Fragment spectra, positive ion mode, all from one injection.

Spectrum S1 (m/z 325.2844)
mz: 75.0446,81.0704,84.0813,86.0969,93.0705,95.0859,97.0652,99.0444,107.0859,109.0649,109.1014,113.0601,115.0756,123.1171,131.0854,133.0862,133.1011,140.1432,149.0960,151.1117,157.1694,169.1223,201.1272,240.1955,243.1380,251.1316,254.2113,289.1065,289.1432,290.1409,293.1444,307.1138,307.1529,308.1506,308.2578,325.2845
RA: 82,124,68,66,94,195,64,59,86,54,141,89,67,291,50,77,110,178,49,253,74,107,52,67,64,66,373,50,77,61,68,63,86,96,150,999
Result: Composition C19H37N2O2+; not identified further. Estimated probability 0.94. Observed at 270 s.
Peak assignments: 325.2845 precursor | 254.2113 C15H28NO2+ (C4H9N lost) | 240.1955 C14H26NO2+ (C5H11N lost) | 169.1223 C10H17O2+ | 157.1694 C9H21N2+ | 151.1117 C10H15O+ | 149.0960 C10H13O+ | 140.1432 C9H18N+ | 133.1011 C10H13+ | 131.0854 C10H11+ | 123.1171 C9H15+ | 115.0756 C6H11O2+ | 113.0601 C6H9O2+ | 109.1014 C8H13+ | 109.0649 C7H9O+ | 107.0859 C8H11+ | 99.0444 C5H7O2+ | 97.0652 C6H9O+ | 95.0859 C7H11+ | 93.0705 C7H9+ | 86.0969 C5H12N+ | 84.0813 C5H10N+ | 81.0704 C6H9+ | 75.0446 C3H7O2+

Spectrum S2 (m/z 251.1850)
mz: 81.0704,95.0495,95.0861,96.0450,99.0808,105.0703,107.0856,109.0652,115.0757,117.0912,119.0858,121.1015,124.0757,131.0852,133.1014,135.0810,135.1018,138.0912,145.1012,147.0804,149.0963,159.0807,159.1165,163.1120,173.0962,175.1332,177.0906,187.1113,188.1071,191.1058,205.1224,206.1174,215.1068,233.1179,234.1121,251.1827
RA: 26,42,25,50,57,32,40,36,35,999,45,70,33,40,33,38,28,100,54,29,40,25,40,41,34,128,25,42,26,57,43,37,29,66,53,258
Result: Likely formula C12H26O5 ([M+H]+, ion C12H27O5+). Estimated probability 0.98. Observed at 272 s.
Peak assignments: 175.1332 C9H19O3+ (C3H8O2 lost) | 163.1120 C11H15O+ (CH12O4 lost) | 149.0963 C10H13O+ | 121.1015 C9H13+ | 119.0858 C9H11+ | 117.0912 C6H13O2+ | 99.0808 C6H11O+ | 95.0495 C6H7O+

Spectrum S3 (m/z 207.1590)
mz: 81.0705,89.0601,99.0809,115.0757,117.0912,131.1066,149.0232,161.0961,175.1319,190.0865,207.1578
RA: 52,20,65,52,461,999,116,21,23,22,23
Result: Composition C10H23O4+; not identified further. Estimated probability 1.00. Observed at 264 s.
Peak assignments: 207.1578 precursor | 131.1066 C7H15O2+ (C3H8O2 lost) | 117.0912 C6H13O2+ (C4H10O2 lost) | 99.0809 C6H11O+ | 81.0705 C6H9+

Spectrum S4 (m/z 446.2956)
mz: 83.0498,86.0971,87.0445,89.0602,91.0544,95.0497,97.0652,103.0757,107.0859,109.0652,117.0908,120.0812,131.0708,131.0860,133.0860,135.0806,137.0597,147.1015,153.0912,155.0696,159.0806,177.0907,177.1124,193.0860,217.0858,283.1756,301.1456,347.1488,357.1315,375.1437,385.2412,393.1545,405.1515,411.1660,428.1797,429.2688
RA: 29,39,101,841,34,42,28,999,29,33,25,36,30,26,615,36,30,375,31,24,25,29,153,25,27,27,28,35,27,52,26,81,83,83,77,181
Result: Likely formula C19H40O10 ([M+NH4]+, ion C19H44NO10+). Estimated probability 0.95. Observed at 265 s.
Peak assignments: 177.1124 C8H17O4+ | 147.1015 C7H15O3+ | 133.0860 C6H13O3+ | 103.0757 C5H11O2+ | 95.0497 C6H7O+ | 89.0602 C4H9O2+ | 87.0445 C4H7O2+
Possible structures for C19H40O10 [M+NH4]+ (probability): nonaethylene glycol monomethyl ether, COCCOCCOCCOCCOCCOCCOCCOCCOCCO 0.50 | something else 0.50

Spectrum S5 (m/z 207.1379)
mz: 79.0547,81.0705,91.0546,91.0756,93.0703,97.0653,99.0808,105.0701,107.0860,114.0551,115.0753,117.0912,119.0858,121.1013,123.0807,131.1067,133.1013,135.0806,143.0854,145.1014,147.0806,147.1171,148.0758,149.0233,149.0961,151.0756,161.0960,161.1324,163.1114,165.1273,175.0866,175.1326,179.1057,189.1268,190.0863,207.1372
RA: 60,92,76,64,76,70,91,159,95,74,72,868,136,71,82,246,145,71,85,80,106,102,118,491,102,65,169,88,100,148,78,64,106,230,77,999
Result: Composition C13H19O2+; not identified further. Estimated probability 0.99. Observed at 261 s.
Peak assignments: 207.1372 precursor | 165.1273 C11H17O+ (C2H2O lost) | 163.1114 C11H15O+ (C2H4O lost) | 161.1324 C12H17+ (CH2O2 lost) | 161.0960 C11H13O+ (C2H6O lost) | 151.0756 C9H11O2+ (C4H8 lost) | 149.0961 C10H13O+ (C3H6O lost) | 147.1171 C11H15+ (C2H4O2 lost) | 147.0806 C10H11O+ (C3H8O lost) | 145.1014 C11H13+ (C2H6O2 lost) | 143.0854 C11H11+ (C2H8O2 lost) | 135.0806 C9H11O+ (C4H8O lost) | 133.1013 C10H13+ (C3H6O2 lost) | 131.1067 C7H15O2+ (C6H4 lost) | 123.0807 C8H11O+ (C5H8O lost) | 121.1013 C9H13+ (C4H6O2 lost) | 119.0858 C9H11+ (C4H8O2 lost) | 117.0912 C6H13O2+ (C7H6 lost) | 115.0753 C6H11O2+ (C7H8 lost) | 107.0860 C8H11+ | 105.0701 C8H9+ | 99.0808 C6H11O+ | 97.0653 C6H9O+ | 93.0703 C7H9+ | 91.0756 C4H11O2+ | 91.0546 C7H7+ | 81.0705 C6H9+ | 79.0547 C6H7+

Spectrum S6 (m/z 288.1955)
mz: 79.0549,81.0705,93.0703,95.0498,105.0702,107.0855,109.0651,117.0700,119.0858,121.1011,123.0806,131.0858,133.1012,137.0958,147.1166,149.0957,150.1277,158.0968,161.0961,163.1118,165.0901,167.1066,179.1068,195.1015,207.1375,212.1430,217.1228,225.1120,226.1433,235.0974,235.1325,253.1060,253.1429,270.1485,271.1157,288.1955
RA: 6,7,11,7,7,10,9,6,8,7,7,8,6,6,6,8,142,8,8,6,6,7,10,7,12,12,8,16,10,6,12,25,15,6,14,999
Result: Composition C18H26NO2+; not identified further. Estimated probability 0.91. Observed at 260 s.
Peak assignments: 288.1955 precursor | 217.1228 C14H17O2+ (C4H9N lost) | 212.1430 C15H18N+ (C3H8O2 lost) | 207.1375 C13H19O2+ (C5H7N lost) | 179.1068 C11H15O2+ | 167.1066 C10H15O2+ | 163.1118 C11H15O+ | 161.0961 C11H13O+ | 158.0968 C11H12N+ | 150.1277 C10H16N+ | 149.0957 C10H13O+ | 147.1166 C11H15+ | 137.0958 C9H13O+ | 133.1012 C10H13+ | 131.0858 C10H11+ | 123.0806 C8H11O+ | 121.1011 C9H13+ | 119.0858 C9H11+ | 117.0700 C9H9+ | 109.0651 C7H9O+ | 107.0855 C8H11+ | 105.0702 C8H9+ | 95.0498 C6H7O+ | 93.0703 C7H9+ | 81.0705 C6H9+ | 79.0549 C6H7+

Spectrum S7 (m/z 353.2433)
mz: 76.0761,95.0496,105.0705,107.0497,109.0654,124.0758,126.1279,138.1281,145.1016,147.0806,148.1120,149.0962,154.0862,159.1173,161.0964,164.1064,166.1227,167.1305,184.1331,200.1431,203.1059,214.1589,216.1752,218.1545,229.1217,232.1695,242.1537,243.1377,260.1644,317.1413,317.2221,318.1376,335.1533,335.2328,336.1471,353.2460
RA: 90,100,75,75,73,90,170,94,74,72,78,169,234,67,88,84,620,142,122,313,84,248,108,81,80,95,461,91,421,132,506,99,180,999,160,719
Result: Composition C19H33N2O4+; not identified further. Estimated probability 0.99. Observed at 257 s.
Peak assignments: 353.2460 precursor | 335.2328 C19H31N2O3+ (H2O lost) | 317.2221 C19H29N2O2+ (2 H2O lost) | 260.1644 C16H22NO2+ (C3H11NO2 lost) | 243.1377 C16H19O2+ | 242.1537 C16H20NO+ | 232.1695 C15H22NO+ | 218.1545 C14H20NO+ | 216.1752 C15H22N+ | 184.1331 C10H18NO2+ | 166.1227 C10H16NO+ | 164.1064 C10H14NO+ | 161.0964 C11H13O+ | 159.1173 C12H15+ | 154.0862 C8H12NO2+ | 149.0962 C10H13O+ | 148.1120 C10H14N+ | 147.0806 C10H11O+ | 145.1016 C11H13+ | 138.1281 C9H16N+ | 126.1279 C8H16N+ | 124.0758 C7H10NO+ | 109.0654 C7H9O+ | 107.0497 C7H7O+ | 105.0705 C8H9+ | 95.0496 C6H7O+ | 76.0761 C3H10NO+

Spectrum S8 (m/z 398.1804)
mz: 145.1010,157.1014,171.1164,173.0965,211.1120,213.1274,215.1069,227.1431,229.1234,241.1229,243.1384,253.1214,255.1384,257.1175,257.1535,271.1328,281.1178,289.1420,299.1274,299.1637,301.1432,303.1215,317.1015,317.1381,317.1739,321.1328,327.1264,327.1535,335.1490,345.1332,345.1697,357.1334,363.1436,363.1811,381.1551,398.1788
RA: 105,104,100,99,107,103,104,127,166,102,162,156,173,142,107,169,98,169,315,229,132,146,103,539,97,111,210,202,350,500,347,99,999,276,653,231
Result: Likely formula C19H24O8 ([M+NH4]+, ion C19H28NO8+). Estimated probability 0.98. Observed at 269 s.
Peak assignments: 398.1788 precursor | 381.1551 C19H25O8+ (NH3 lost) | 363.1436 C19H23O7+ (H2O + NH3 lost) | 345.1332 C19H21O6+ (2 H2O + NH3 lost) | 335.1490 C18H23O6+ (CH5NO2 lost) | 317.1381 C18H21O5+ (CH7NO3 lost) | 301.1432 C18H21O4+ (CH7NO4 lost) | 281.1178 C18H17O3+ | 271.1328 C17H19O3+ | 257.1535 C17H21O2+ | 257.1175 C16H17O3+ | 255.1384 C17H19O2+ | 243.1384 C16H19O2+ | 241.1229 C16H17O2+ | 229.1234 C15H17O2+ | 227.1431 C16H19O+ | 215.1069 C14H15O2+ | 213.1274 C15H17O+ | 211.1120 C15H15O+ | 173.0965 C12H13O+ | 171.1164 C13H15+ | 157.1014 C12H13+ | 145.1010 C11H13+

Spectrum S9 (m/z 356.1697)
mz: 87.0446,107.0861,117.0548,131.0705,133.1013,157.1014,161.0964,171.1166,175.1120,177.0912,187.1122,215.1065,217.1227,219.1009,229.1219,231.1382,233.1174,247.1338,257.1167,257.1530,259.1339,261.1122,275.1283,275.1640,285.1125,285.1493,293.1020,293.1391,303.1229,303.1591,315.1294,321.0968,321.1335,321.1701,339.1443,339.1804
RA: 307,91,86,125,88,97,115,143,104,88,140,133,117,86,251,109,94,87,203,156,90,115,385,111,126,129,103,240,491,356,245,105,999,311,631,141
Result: Likely formula C17H22O7 ([M+NH4]+, ion C17H26NO7+). Estimated probability 0.95. Observed at 256 s.
Peak assignments: 339.1443 C17H23O7+ (NH3 lost) | 321.1335 C17H21O6+ (H2O + NH3 lost) | 303.1229 C17H19O5+ (2 H2O + NH3 lost) | 293.1391 C16H21O5+ (CH5NO2 lost) | 293.1020 C15H17O6+ (C2H9NO lost) | 285.1125 C17H17O4+ (H9NO3 lost) | 275.1283 C16H19O4+ (CH7NO3 lost) | 261.1122 C15H17O4+ (C2H9NO3 lost) | 259.1339 C16H19O3+ (CH7NO4 lost) | 247.1338 C15H19O3+ | 233.1174 C14H17O3+ | 231.1382 C15H19O2+ | 229.1219 C15H17O2+ | 217.1227 C14H17O2+ | 215.1065 C14H15O2+ | 187.1122 C13H15O+ | 177.0912 C11H13O2+ | 175.1120 C12H15O+ | 171.1166 C13H15+ | 161.0964 C11H13O+ | 157.1014 C12H13+ | 133.1013 C10H13+ | 131.0705 C6H11O3+ | 117.0548 C5H9O3+ | 107.0861 C8H11+ | 87.0446 C4H7O2+

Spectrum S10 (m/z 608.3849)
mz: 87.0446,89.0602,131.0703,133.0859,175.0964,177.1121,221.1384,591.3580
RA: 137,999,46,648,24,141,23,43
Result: C26H54O14, [M+NH4]+: HO-PEG13-OH or an isomer (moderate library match). OCCOCCOCCOCCOCCOCCOCCOCCOCCOCCOCCOCCOCCO. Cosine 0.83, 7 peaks. Observed at 273 s.
Peak assignments: 221.1384 C10H21O5+ | 177.1121 C8H17O4+ | 133.0859 C6H13O3+ | 89.0602 C4H9O2+ | 87.0446 C4H7O2+

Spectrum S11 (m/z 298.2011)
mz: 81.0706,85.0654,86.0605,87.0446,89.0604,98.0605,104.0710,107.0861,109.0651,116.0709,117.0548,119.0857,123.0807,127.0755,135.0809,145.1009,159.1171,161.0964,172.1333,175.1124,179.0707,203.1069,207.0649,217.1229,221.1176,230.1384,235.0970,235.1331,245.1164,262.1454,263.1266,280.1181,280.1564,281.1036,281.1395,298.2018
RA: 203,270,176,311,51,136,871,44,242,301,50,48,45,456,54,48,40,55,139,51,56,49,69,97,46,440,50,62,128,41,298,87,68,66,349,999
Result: Composition C16H28NO4+; not identified further. Estimated probability 0.99. Observed at 258 s.
Peak assignments: 298.2018 precursor | 235.1331 C14H19O3+ (C2H9NO lost) | 230.1384 C11H20NO4+ (C5H8 lost) | 221.1176 C13H17O3+ (C3H11NO lost) | 217.1229 C14H17O2+ (C2H11NO2 lost) | 203.1069 C13H15O2+ (C3H13NO2 lost) | 172.1333 C9H18NO2+ | 161.0964 C11H13O+ | 159.1171 C12H15+ | 145.1009 C11H13+ | 135.0809 C9H11O+ | 127.0755 C7H11O2+ | 123.0807 C8H11O+ | 119.0857 C9H11+ | 117.0548 C5H9O3+ | 116.0709 C5H10NO2+ | 109.0651 C7H9O+ | 107.0861 C8H11+ | 104.0710 C4H10NO2+ | 98.0605 C5H8NO+ | 87.0446 C4H7O2+ | 86.0605 C4H8NO+ | 85.0654 C5H9O+ | 81.0706 C6H9+

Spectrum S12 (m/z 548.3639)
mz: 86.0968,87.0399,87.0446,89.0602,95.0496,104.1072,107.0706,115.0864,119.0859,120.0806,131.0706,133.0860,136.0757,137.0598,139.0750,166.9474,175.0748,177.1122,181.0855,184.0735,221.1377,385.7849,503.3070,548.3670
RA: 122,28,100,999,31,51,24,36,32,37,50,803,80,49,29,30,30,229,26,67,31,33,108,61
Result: Likely formula C24H50O12 ([M+NH4]+, ion C24H54NO12+). Estimated probability 0.91. Observed at 255 s.
Peak assignments: 548.3670 precursor | 503.3070 C22H47O12+ (C2H7N lost) | 177.1122 C8H17O4+ | 137.0598 C8H9O2+ | 133.0860 C6H13O3+ | 131.0706 C6H11O3+ | 89.0602 C4H9O2+ | 87.0446 C4H7O2+
Possible structures for C24H50O12 [M+NH4]+ (probability): CCOCCOCCOCCOCCOCCOCCOCCOCCOCCOCCOCCO (in silico) 0.13 | something else 0.87

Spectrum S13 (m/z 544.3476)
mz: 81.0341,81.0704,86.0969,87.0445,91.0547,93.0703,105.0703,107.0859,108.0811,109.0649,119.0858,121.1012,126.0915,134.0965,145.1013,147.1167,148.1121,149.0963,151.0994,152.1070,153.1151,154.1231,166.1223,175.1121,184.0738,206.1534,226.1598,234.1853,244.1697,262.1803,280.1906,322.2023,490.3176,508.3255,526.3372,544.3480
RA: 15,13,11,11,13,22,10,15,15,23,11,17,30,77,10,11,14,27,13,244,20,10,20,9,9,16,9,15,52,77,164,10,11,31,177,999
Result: C28H50NO9+ fits the precursor and fragments; [M+H]+ of C28H49NO9. Structure not assigned. Observed at 267 s.
Peak assignments: 544.3480 precursor | 526.3372 C28H48NO8+ (H2O lost) | 490.3176 C28H44NO6+ (3 H2O lost) | 322.2023 C18H28NO4+ | 280.1906 C16H26NO3+ | 262.1803 C16H24NO2+ | 244.1697 C16H22NO+ | 234.1853 C15H24NO+ | 166.1223 C10H16NO+ | 154.1231 C9H16NO+ | 152.1070 C9H14NO+ | 149.0963 C10H13O+ | 148.1121 C10H14N+ | 147.1167 C11H15+ | 134.0965 C9H12N+ | 126.0915 C7H12NO+ | 121.1012 C9H13+ | 119.0858 C9H11+ | 109.0649 C7H9O+ | 108.0811 C7H10N+ | 107.0859 C8H11+ | 105.0703 C8H9+ | 93.0703 C7H9+ | 91.0547 C7H7+ | 87.0445 C4H7O2+ | 86.0969 C5H12N+ | 81.0704 C6H9+ | 81.0341 C5H5O+

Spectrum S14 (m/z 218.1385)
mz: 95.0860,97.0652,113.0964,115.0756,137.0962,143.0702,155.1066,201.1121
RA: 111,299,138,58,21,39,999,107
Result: Composition C10H20NO4+; not identified further. Estimated probability 1.00. Observed at 257 s.
Peak assignments: 201.1121 C10H17O4+ (NH3 lost) | 155.1066 C9H15O2+ (CH5NO2 lost) | 115.0756 C6H11O2+ | 113.0964 C7H13O+ | 97.0652 C6H9O+ | 95.0860 C7H11+

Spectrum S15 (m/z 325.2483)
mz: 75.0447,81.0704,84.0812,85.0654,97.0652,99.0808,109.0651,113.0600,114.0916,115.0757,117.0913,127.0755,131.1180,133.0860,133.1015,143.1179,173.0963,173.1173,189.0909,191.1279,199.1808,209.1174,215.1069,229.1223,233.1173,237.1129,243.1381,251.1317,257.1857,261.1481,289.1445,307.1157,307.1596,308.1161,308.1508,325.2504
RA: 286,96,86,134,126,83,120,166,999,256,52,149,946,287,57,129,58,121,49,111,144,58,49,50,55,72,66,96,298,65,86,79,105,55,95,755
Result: Composition C18H33N2O3+; not identified further. Estimated probability 1.00. Observed at 258 s.
Peak assignments: 325.2504 precursor | 257.1857 C13H25N2O3+ (C5H8 lost) | 209.1174 C12H17O3+ | 199.1808 C11H23N2O+ | 173.1173 C9H17O3+ | 173.0963 C12H13O+ | 143.1179 C7H15N2O+ | 133.1015 C10H13+ | 131.1180 C6H15N2O+ | 127.0755 C7H11O2+ | 117.0913 C6H13O2+ | 115.0757 C6H11O2+ | 114.0916 C6H12NO+ | 113.0600 C6H9O2+ | 109.0651 C7H9O+ | 99.0808 C6H11O+ | 97.0652 C6H9O+ | 85.0654 C5H9O+ | 84.0812 C5H10N+ | 81.0704 C6H9+ | 75.0447 C3H7O2+

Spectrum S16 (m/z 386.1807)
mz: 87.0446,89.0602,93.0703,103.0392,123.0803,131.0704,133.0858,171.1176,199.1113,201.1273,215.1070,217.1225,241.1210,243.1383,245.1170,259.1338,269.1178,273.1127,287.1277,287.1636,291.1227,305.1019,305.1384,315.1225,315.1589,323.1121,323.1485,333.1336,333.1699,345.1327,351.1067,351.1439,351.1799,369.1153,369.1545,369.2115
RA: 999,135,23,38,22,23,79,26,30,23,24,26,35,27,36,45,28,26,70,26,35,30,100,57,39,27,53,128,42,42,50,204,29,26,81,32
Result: Likely formula C18H24O8 ([M+NH4]+, ion C18H28NO8+). Estimated probability 0.92. Observed at 257 s.
Peak assignments: 369.1545 C18H25O8+ (NH3 lost) | 351.1439 C18H23O7+ (H2O + NH3 lost) | 333.1336 C18H21O6+ (2 H2O + NH3 lost) | 315.1225 C18H19O5+ (H9NO3 lost) | 305.1384 C17H21O5+ (CH7NO3 lost) | 287.1277 C17H19O4+ (CH9NO4 lost) | 259.1338 C16H19O3+ | 133.0858 C6H13O3+ | 89.0602 C4H9O2+ | 87.0446 C4H7O2+

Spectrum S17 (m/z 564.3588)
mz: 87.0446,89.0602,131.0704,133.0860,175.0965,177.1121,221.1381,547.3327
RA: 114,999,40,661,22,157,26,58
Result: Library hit: dodecaethylene glycol; C24H50O13; [M+NH4]+; OCCOCCOCCOCCOCCOCCOCCOCCOCCOCCOCCOCCO. Observed at 263 s.
Peak assignments: 547.3327 C24H51O13+ (NH3 lost) | 221.1381 C10H21O5+ (*CCOCCOCCOCCOCCO) | 177.1121 C8H17O4+ (*CCOCCOCCOCCO) | 175.0965 C8H15O4+ | 133.0860 C6H13O3+ (*CCOCCOCCO) | 131.0704 C6H11O3+ | 89.0602 C4H9O2+ (*CCOCCO) | 87.0446 C4H7O2+

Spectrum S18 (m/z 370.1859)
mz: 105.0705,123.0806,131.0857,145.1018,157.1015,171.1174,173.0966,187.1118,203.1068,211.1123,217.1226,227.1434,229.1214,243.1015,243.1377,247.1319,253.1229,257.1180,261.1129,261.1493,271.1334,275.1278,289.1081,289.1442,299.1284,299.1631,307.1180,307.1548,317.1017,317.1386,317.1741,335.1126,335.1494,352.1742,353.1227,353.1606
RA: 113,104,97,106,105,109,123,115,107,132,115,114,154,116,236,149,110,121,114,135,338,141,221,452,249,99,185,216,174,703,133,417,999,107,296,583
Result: Likely formula C18H24O7 ([M+NH4]+, ion C18H28NO7+). Estimated probability 0.97. Observed at 261 s.
Peak assignments: 353.1606 C18H25O7+ (NH3 lost) | 335.1494 C18H23O6+ (H2O + NH3 lost) | 317.1386 C18H21O5+ (2 H2O + NH3 lost) | 307.1548 C17H23O5+ (CH5NO2 lost) | 307.1180 C16H19O6+ (C2H9NO lost) | 299.1284 C18H19O4+ (H9NO3 lost) | 289.1442 C17H21O4+ (CH7NO3 lost) | 289.1081 C16H17O5+ (C2H11NO2 lost) | 275.1278 C16H19O4+ (C2H9NO3 lost) | 271.1334 C17H19O3+ (CH9NO4 lost) | 261.1493 C16H21O3+ | 261.1129 C15H17O4+ | 257.1180 C16H17O3+ | 253.1229 C17H17O2+ | 243.1377 C16H19O2+ | 243.1015 C15H15O3+ | 227.1434 C16H19O+ | 217.1226 C14H17O2+ | 211.1123 C15H15O+ | 203.1068 C13H15O2+ | 187.1118 C13H15O+ | 173.0966 C12H13O+ | 171.1174 C13H15+ | 157.1015 C12H13+ | 145.1018 C11H13+ | 131.0857 C10H11+ | 123.0806 C8H11O+ | 105.0705 C8H9+

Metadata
Source given for the study: environmental samples
MS platform: Q Exactive
Preparation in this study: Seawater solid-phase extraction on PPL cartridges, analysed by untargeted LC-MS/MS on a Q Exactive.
Sample metadata: material: coastal sea water DOM; extract: PPL solid-phase extraction
Data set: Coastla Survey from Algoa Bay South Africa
